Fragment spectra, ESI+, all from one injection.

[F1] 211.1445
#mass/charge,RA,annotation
70.0655,373,C4H8N+ (loss of C7H11NO2)
86.0967,295,C5H12N+ (loss of C6H7NO2)
95.0495,40,
98.0601,108,C5H8NO+ (loss of C6H11NO)
99.0441,74,
109.0648,60,
133.1008,36,
138.1278,86,C9H16N+ (loss of C2H3NO2)
151.0740,43,
151.1118,114,
153.0913,38,
183.1491,86,C10H19N2O+ (loss of CO)
193.1227,39,
211.1448,999,C11H19N2O2+ (precursor)
Call: C11H18N2O2, [M+H]+: Cyclo(proline-leucine) or an isomer (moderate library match). CC(C)CC1N=C(O)C2CCCN2C1=O. tR 2.4 min.

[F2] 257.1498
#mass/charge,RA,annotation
55.0549,121,C4H7+
83.0605,85,C4H7N2+ (loss of C8H14O4)
83.0857,153,C6H11+ (loss of C6H10N2O4)
84.0446,180,C4H6NO+ (loss of C8H15NO3)
101.0710,118,C4H9N2O+ (loss of C8H12O3)
111.0802,273,C7H11O+ (loss of C5H10N2O3)
128.1072,159,C7H14NO+ (loss of C5H7NO3)
129.0661,384,C5H9N2O2+ (loss of C7H12O2)
130.0501,999,C5H8NO3+ (loss of C7H13NO)
140.0681,137,
147.0766,373,C5H11N2O3+ (loss of C7H10O)
177.0844,65,
240.1232,245,C12H18NO4+ (loss of NH3)
257.1506,411,C12H21N2O4+ (precursor)
Call: Likely formula C12H20N2O4 ([M+H]+, ion C12H21N2O4+). Likely class: Carboxylic acids and derivatives. Estimated probability 0.74. tR 2.4 min.
Candidates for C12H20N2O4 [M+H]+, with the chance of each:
N(2)-[(2E)-3-methylhex-2-enoyl]-glutamine, CCCC(C)=CC(=O)NC(CCC(N)=O)C(=O)O 0.17
5-amino-2-(hept-2-enoylamino)-5-oxopentanoic acid, CCCCC=CC(=O)NC(CCC(N)=O)C(=O)O (in silico) 0.06
something else 0.77

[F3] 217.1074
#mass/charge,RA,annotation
55.0548,89,C4H7+ (loss of C6H10O5)
80.9481,161,
83.0494,175,C5H7O+ (loss of C5H10O4)
84.9595,74,
89.0596,77,C4H9O2+ (loss of C6H8O3)
101.0599,97,C5H9O2+ (loss of C5H8O3)
111.0441,576,C6H7O2+ (loss of C4H10O3)
129.0544,97,C6H9O3+ (loss of C4H8O2)
152.8668,64,
155.0705,999,C8H11O3+ (loss of C2H6O2)
173.0807,499,C8H13O4+ (loss of C2H4O)
199.0971,78,C10H15O4+ (loss of H2O)
217.1073,393,C10H17O5+ (precursor)
Call: Likely formula C10H16O5 ([M+H]+, ion C10H17O5+). Estimated probability 0.80. tR 2.4 min.
Candidates, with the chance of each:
Lactone G (AA-DEG), O=C1CCCCC(=O)OCCOCCO1 as [M+H]+ 0.30
bis(2-hydroxyethyl) hexanedioate, O=C(CCCCC(=O)OCCO)OCCO as [M+H-H2O]+ 0.17
something else 0.53

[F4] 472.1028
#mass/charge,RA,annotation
99.0561,55,C4H7N2O+
108.0445,67,C6H6NO+
129.1084,51,
134.0603,79,C8H8NO+
136.0759,173,C8H10NO+
154.0381,55,
172.0936,44,
188.0821,116,C10H10N3O+
194.0390,65,C8H8N3OS+
198.0218,195,C8H8NO3S+
296.0703,999,C12H14N3O4S+ (loss of C6H8O6)
314.3178,165,
Call: Likely formula C18H21N3O10S ([M+H]+, ion C18H22N3O10S+). Estimated probability 0.90. tR 2.5 min.
Candidates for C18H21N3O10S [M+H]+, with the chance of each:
CC(=O)Nc1ccc(S(=O)(=O)N(c2cc(C)on2)C2OC(C(=O)O)C(O)C(O)C2O)cc1 (in silico) 0.18
CC(=O)Nc1ccc(S(=O)(=O)Nc2cc(CC3OC(C(=O)O)C(O)C(O)C3O)on2)cc1 (in silico) 0.03
something else 0.79

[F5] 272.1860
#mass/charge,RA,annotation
60.0813,45,C3H10N+
85.0286,999,C4H5O2+ (loss of C10H21NO2)
111.0805,133,C7H11O+ (loss of C7H15NO3)
129.0911,58,C7H13O2+ (loss of C7H13NO2)
213.1122,193,C11H17O4+ (loss of C3H9N)
243.2155,51,
272.1860,442,C14H26NO4+ (precursor)
Call: Lipid: CAR 7:1 (C14H25NO4, [M+H]+). tR 2.5 min.

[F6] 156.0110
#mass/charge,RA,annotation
56.9653,45,
65.0391,245,C5H5+ (loss of CHNO2S)
68.0499,173,C4H6N+ (loss of C2O2S)
92.0496,774,C6H6N+ (loss of O2S)
108.0445,999,C6H6NO+ (loss of OS)
110.0602,299,
156.0119,97,C6H6NO2S+ (precursor)
Call: The ion is C6H6NO2S+. Likely class: Benzene and substituted derivatives. May be an in-source fragment. Estimated probability 1.00. tR 2.6 min.

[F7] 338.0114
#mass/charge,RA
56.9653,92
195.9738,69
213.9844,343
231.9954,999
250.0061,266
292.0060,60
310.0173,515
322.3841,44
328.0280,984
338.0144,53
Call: Not annotated. tR 2.7 min.

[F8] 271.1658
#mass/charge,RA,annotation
55.0548,107,C4H7+
83.0608,132,C4H7N2+ (loss of C9H16O4)
83.0856,70,C6H11+ (loss of C7H12N2O4)
84.0446,298,C4H6NO+ (loss of C9H17NO3)
97.1012,128,C7H13+ (loss of C6H10N2O4)
101.0712,137,C4H9N2O+ (loss of C9H14O3)
125.0962,280,C8H13O+ (loss of C5H10N2O3)
129.0659,341,C5H9N2O2+ (loss of C8H14O2)
130.0501,999,C5H8NO3+ (loss of C8H15NO)
142.1226,79,C8H16NO+ (loss of C5H7NO3)
147.0766,386,C5H11N2O3+ (loss of C8H12O)
254.1396,62,C13H20NO4+ (loss of NH3)
271.1669,179,C13H23N2O4+ (precursor)
Call: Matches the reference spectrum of FA 8:1 amide of glutamine: C13H22N2O4, ion [M+H]+. Double-bond position and branching are not determined. tR 2.8 min.

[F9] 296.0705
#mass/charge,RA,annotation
65.0390,144,C5H5+
93.0336,139,C6H5O+
99.0554,177,C4H7N2O+ (piece *Nc1cc(C)on1)
108.0445,506,C6H6NO+ (loss of C6H8N2O3S)
134.0601,971,C8H8NO+ (piece *c1ccc(NC(C)=O)cc1)
136.0758,573,C8H10NO+ (piece *c1ccc(NC(C)=O)cc1)
146.0714,184,C8H8N3+ (loss of C4H6O4S)
160.0871,260,C9H10N3+ (loss of C3H4O4S)
162.0664,153,C8H8N3O+ (loss of C4H6O3S)
188.0820,497,C10H10N3O+ (loss of C2H4O3S)
190.0975,141,C10H12N3O+ (loss of C2H2O3S)
194.0384,252,C8H8N3OS+ (loss of C4H6O3)
198.0221,879,C8H8NO3S+ (piece *S(=O)(=O)c1ccc(NC(C)=O)cc1)
296.0703,999,C12H14N3O4S+ (precursor)
Call: Acetyl-sulfamethoxazole, C12H13N3O4S, [M+H]+, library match (level 2). SMILES CC(=O)Nc1ccc(S(=O)(=O)Nc2cc(C)on2)cc1. tR 2.9 min.

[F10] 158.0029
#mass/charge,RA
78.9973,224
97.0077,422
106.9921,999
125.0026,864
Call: No confident match or formula. tR 2.9 min.

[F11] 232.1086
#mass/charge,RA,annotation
57.0480,31,
75.9462,39,
79.1006,45,
94.9865,41,
184.1740,41,
189.0891,198,C10H11N3O+•
190.0975,287,C10H12N3O+ (loss of C2H2O)
214.0969,67,C12H12N3O+ (loss of H2O)
232.1080,999,C12H14N3O2+ (precursor)
Call: The ion is C12H14N3O2+. Estimated probability 0.95. tR 2.9 min.

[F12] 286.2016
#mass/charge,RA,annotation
60.0813,96,C3H10N+
85.0286,999,C4H5O2+
144.1019,53,C7H14NO2+ (loss of C8H14O2)
227.1284,141,C12H19O4+ (loss of C3H9N)
286.2017,524,C15H28NO4+ (precursor)
Call: Fragments are those of a acylcarnitine. Mass fits CAR 8:1, C15H27NO4, as [M+H]+. tR 2.9 min.

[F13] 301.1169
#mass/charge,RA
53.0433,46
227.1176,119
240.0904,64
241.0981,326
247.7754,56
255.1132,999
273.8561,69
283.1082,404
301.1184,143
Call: No confident match or formula. tR 3.1 min.

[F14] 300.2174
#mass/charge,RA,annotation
60.0814,100,C3H10N+
69.0702,84,C5H9+
85.0286,999,C4H5O2+
111.1172,78,C8H15+ (loss of C8H15NO4)
121.1015,48,C9H13+ (loss of C7H17NO4)
139.1117,107,C9H15O+ (loss of C7H15NO3)
241.1437,112,C13H21O4+ (loss of C3H9N)
300.2178,295,C16H30NO4+ (precursor)
Call: acylcarnitine; CAR 9:1; C16H29NO4; [M+H]+. tR 3.2 min.

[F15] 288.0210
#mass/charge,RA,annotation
85.0286,219,C4H5O2+
90.9765,91,
99.0552,240,C4H7N2O+ (loss of C6H4ClNO2S)
126.0107,209,C6H5ClN+ (loss of C4H6N2O3S)
127.0184,583,
142.0056,465,C6H5ClNO+ (loss of C4H6N2O2S)
147.0785,107,C8H9N3+•
159.0786,117,C9H9N3+•
181.0403,182,C8H8ClN3+•
189.0896,90,C10H11N3O+•
189.9727,745,C6H5ClNO2S+ (loss of C4H6N2O)
220.9361,81,
222.0433,206,C10H9ClN3O+ (loss of H2O2S)
288.0213,999,C10H11ClN3O3S+ (precursor)
Call: Likely formula C10H10ClN3O3S ([M+H]+, ion C10H11ClN3O3S+). Estimated probability 0.84. tR 3.3 min.

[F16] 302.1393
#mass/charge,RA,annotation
85.0285,228,C4H5O2+
115.0544,54,C9H7+ (loss of C8H13NO4)
135.0442,61,C8H7O2+ (loss of C9H13NO2)
143.0490,45,C10H7O+ (loss of C7H13NO3)
171.0440,61,C11H7O2+ (loss of C6H13NO2)
173.0604,45,C11H9O2+ (loss of C6H11NO2)
201.0549,999,C12H9O3+ (loss of C5H11NO)
302.1395,337,C17H20NO4+ (precursor)
Call: The ion is C17H20NO4+. Likely class: Benzodioxoles. Estimated probability 1.00. tR 3.5 min.

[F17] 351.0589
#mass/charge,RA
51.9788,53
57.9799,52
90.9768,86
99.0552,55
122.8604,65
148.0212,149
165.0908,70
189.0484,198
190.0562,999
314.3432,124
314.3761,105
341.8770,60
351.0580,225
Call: Unassigned. tR 3.5 min.

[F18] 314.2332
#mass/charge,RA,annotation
69.0701,58,C5H9+
85.0287,999,C4H5O2+
255.1597,161,C14H23O4+ (loss of C3H9N)
314.2343,336,C17H32NO4+ (precursor)
Call: The ion is C17H32NO4+. Likely class: Fatty Acyls. Estimated probability 1.00. tR 3.6 min.

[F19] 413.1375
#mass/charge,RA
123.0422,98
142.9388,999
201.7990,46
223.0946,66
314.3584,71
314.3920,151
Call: No confident match or formula. tR 3.6 min.

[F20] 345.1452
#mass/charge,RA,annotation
106.0654,189,C7H8N+
132.0446,999,C8H6NO+
150.0552,576,C8H8NO2+ (loss of C10H13NO3)
164.0708,456,C9H10NO2+ (loss of C9H11NO3)
194.0815,122,C10H12NO3+ (loss of C8H9NO2)
283.1074,51,C16H15N2O3+ (loss of C2H6O2)
Call: Likely formula C18H20N2O5 ([M+H]+, ion C18H21N2O5+). Likely class: Benzene and substituted derivatives. Estimated probability 0.98. tR 3.6 min.
Candidates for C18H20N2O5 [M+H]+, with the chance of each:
COC(=O)Nc1ccc(Cc2ccc(NC(=O)OCCO)cc2)cc1 (in silico) 0.19
something else 0.81

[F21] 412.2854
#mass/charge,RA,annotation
76.0396,705,C2H6NO2+
107.0856,293,C8H11+
158.0815,323,C7H12NO3+
159.1170,349,C12H15+
199.1487,243,C15H19+
209.1328,681,C16H17+
211.1485,286,C16H19+
213.1636,368,C16H21+ (loss of C10H17NO3)
225.1638,218,C17H21+ (loss of C9H17NO3)
227.1437,414,C16H19O+ (loss of C10H19NO2)
227.1797,231,C17H23+ (loss of C9H15NO3)
319.2426,651,C24H31+ (loss of C2H7NO3)
337.2537,999,C24H33O+ (loss of C2H5NO2)
412.2868,743,C26H38NO3+ (precursor)
Call: The ion is C26H38NO3+. Likely class: Steroids and steroid derivatives. Estimated probability 0.99. tR 3.8 min.

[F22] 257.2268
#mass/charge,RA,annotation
81.0700,152,C6H9+ (loss of C13H20)
95.0858,262,C7H11+ (loss of C12H18)
107.0856,86,C8H11+ (loss of C11H18)
109.1013,191,C8H13+ (loss of C11H16)
121.1013,144,C9H13+ (loss of C10H16)
133.1007,102,C10H13+ (loss of C9H16)
135.1165,186,C10H15+ (loss of C9H14)
137.1329,86,C10H17+ (loss of C9H12)
140.0682,130,
147.1169,275,C11H15+ (loss of C8H14)
149.1325,90,C11H17+ (loss of C8H12)
161.1329,376,C12H17+ (loss of C7H12)
175.1484,226,C13H19+ (loss of C6H10)
257.2267,999,C19H29+ (precursor)
Call: The ion is C19H29+. Estimated probability 1.00. tR 3.8 min.
Candidates, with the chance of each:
Androstane-3,17-diol, CC12CCC3C(CCC4CC(O)CCC43C)C1CCC2O as [M+H-2H2O]+ 0.17
CC12CCCC1C1CC=C3CC(O)CCC3(C)C1CC2 as [M+H-H2O]+ 0.09
CC12CCCC=C1CCC1C2CCC2(C)C(O)CCC12 as [M+H-H2O]+ 0.09
something else 0.65

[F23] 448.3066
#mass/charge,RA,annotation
76.0396,563,C2H6NO2+
107.0854,204,C8H11+
158.0817,366,C7H12NO3+ (piece *C(C)CCC(=O)NCC(=O)O)
159.1173,237,C12H15+
185.1327,138,C14H17+
199.1481,300,C15H19+
209.1326,559,C16H17+
211.1481,148,C16H19+
213.1640,425,C16H21+
227.1432,375,C16H19O+
227.1784,243,
319.2426,649,C24H31+ (loss of C2H11NO5)
337.2526,999,C24H33O+ (loss of C2H9NO4)
412.2852,992,C26H38NO3+ (loss of 2 H2O)
Call: Putatively glycocholic acid (C26H43NO6, [M+H-H2O]+): CC(CCC(=O)NCC(=O)O)C1CCC2C3C(O)CC4CC(O)CCC4(C)C3CC(O)C12C. Belongs to Lipids and lipid-like molecules / Steroids and steroid derivatives. tR 3.8 min.

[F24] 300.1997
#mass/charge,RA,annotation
67.0546,210,C5H7+
69.0703,125,C5H9+
79.0546,379,C6H7+
81.0701,374,C6H9+
93.0700,488,C7H9+
95.0857,182,C7H11+
107.0855,291,C8H11+ (loss of C8H19NO2S)
121.1014,331,C9H13+ (loss of C7H17NO2S)
125.0596,126,C7H9O2+ (loss of C9H21NS)
139.0757,183,C8H11O2+ (loss of C8H19NS)
161.1323,192,C12H17+ (loss of C4H13NO2S)
163.1483,999,C12H19+ (loss of C4H11NO2S)
205.1586,130,C14H21O+ (loss of C2H9NOS)
283.1725,330,C16H27O2S+ (loss of NH3)
Call: The ion is C16H30NO2S+. Estimated probability 0.93. tR 4.0 min.

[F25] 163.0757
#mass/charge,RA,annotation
105.0337,999,C7H5O+ (loss of C3H6O)
107.0493,145,C7H7O+ (loss of C3H4O)
135.0806,71,C9H11O+ (loss of CO)
163.0756,223,C10H11O2+ (precursor)
Call: The ion is C10H11O2+. Estimated probability 1.00. tR 4.0 min.

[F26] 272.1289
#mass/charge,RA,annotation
56.9924,40,
115.0546,59,C9H7+ (loss of C7H11NO3)
135.0443,373,C8H7O2+ (loss of C8H11NO)
143.0492,78,C10H7O+ (loss of C6H11NO2)
173.0600,43,C11H9O2+ (loss of C5H9NO)
201.0550,999,C12H9O3+ (loss of C4H9N)
272.1284,730,C16H18NO3+ (precursor)
Call: Tentative: Piperyline (C16H17NO3, [M+H]+), O=C(C=CC=Cc1ccc2c(c1)OCO2)N1CCCC1, or a close isomer. Belongs to Benzodioxoles. tR 4.1 min.

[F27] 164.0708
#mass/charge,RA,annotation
72.9374,77,
105.0337,60,C7H5O+ (loss of C2H5NO)
106.0370,145,
107.0492,80,C7H7O+ (loss of C2H3NO)
113.9637,257,
120.0809,116,C8H10N+ (loss of CO2)
131.9744,59,
132.0445,999,C8H6NO+ (loss of CH4O)
164.0701,249,C9H10NO2+ (precursor)
Call: The ion is C9H10NO2+. Estimated probability 0.94. tR 4.1 min.

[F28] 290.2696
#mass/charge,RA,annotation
56.0501,44,C3H6N+
58.0657,37,C3H8N+
68.9090,26,
71.0855,29,C5H11+
74.0604,80,C3H8NO+
86.0638,28,
88.0758,68,C4H10NO+
122.0808,69,C4H12NO3+ (loss of C12H24)
242.2479,314,C15H32NO+ (loss of CH4O2)
290.2695,999,C16H36NO3+ (precursor)
Call: The ion is C16H36NO3+. Estimated probability 0.99. tR 4.2 min.

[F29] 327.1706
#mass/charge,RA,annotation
106.0651,504,C7H8N+
132.0446,297,C8H6NO+ (loss of C11H17NO2)
164.0708,999,C9H10NO2+ (loss of C10H13NO)
176.1072,131,C11H14NO+ (loss of C8H9NO2)
188.0029,41,
327.1736,120,C19H23N2O3+ (precursor)
Call: Likely formula C19H22N2O3 ([M+H]+, ion C19H23N2O3+). Likely class: Benzene and substituted derivatives. Estimated probability 0.99. tR 4.2 min.
Candidates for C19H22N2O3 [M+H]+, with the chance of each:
COC(=O)Nc1ccc(Cc2ccc(NC(=O)C(C)C)cc2)cc1 0.44
something else 0.56

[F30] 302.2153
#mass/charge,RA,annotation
67.0546,209,C5H7+
69.0702,177,C5H9+
81.0702,458,C6H9+
83.0858,176,C6H11+
95.0857,486,C7H11+
97.1011,132,C7H13+
109.1014,519,C8H13+ (loss of C8H19NO2S)
119.0856,180,C9H11+ (loss of C7H21NO2S)
123.1169,160,C9H15+ (loss of C7H17NO2S)
133.1012,208,C10H13+ (loss of C6H19NO2S)
165.1640,999,C12H21+ (loss of C4H11NO2S)
189.1640,720,C14H21+ (loss of C2H11NO2S)
207.1746,365,C14H23O+ (loss of C2H9NOS)
285.1891,153,C16H29O2S+ (loss of NH3)
Call: Tentative composition C16H32NO2S+. Estimated probability 0.81. tR 4.2 min.

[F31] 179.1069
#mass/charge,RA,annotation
57.0340,519,C3H5O+ (loss of C8H10O)
69.9104,34,
91.8870,44,
105.0338,103,C7H5O+ (loss of C4H10O)
105.0696,35,C8H9+ (loss of C3H6O2)
109.0654,47,C7H9O+ (loss of C4H6O)
137.0962,171,C9H13O+ (loss of C2H2O)
151.0753,228,C9H11O2+ (loss of C2H4)
155.9742,61,
161.0968,45,C11H13O+ (loss of H2O)
179.1070,999,C11H15O2+ (precursor)
Call: The ion is C11H15O2+. Estimated probability 1.00. tR 4.2 min.

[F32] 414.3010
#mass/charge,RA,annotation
76.0397,794,C2H6NO2+
81.0702,263,C6H9+
107.0856,328,C8H11+
109.1014,256,C8H13+
135.1169,421,C10H15+
147.1168,336,C11H15+
149.1326,267,C11H17+
158.0814,397,C7H12NO3+
161.1326,309,C12H17+
211.1484,300,C16H19+
215.1798,407,C16H23+ (loss of C10H17NO3)
321.2581,574,C24H33+ (loss of C2H7NO3)
339.2687,738,C24H35O+ (loss of C2H5NO2)
414.3010,999,C26H40NO3+ (precursor)
Call: The ion is C26H40NO3+. Likely class: Steroids and steroid derivatives. Estimated probability 1.00. tR 4.3 min.

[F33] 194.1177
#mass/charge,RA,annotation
58.0657,143,C3H8N+ (loss of C8H8O2)
106.8493,52,
135.0440,348,C8H7O2+ (loss of C3H9N)
155.8799,59,
166.0863,125,C9H12NO2+ (loss of C2H4)
194.1175,999,C11H16NO2+ (precursor)
Call: Likely formula C11H15NO2 ([M+H]+, ion C11H16NO2+). Estimated probability 0.93. tR 4.4 min.
Candidates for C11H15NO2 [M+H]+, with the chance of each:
1,3-Benzodioxolylbutanamine, CCC(N)Cc1ccc2c(c1)OCO2 0.22
3-[[ethyl(methyl)amino]methyl]benzoic acid, CCN(C)Cc1cccc(C(=O)O)c1 0.03
CNC(C)Cc1cccc(C(=O)O)c1 (in silico) 0.03
something else 0.72

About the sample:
Organism or sample type: Homo sapiens
Acquired on: Q Exactive
Clinical group: osteoarthritis
Material: plasma
Dataset: 05122022 Osteoarthritis plasma
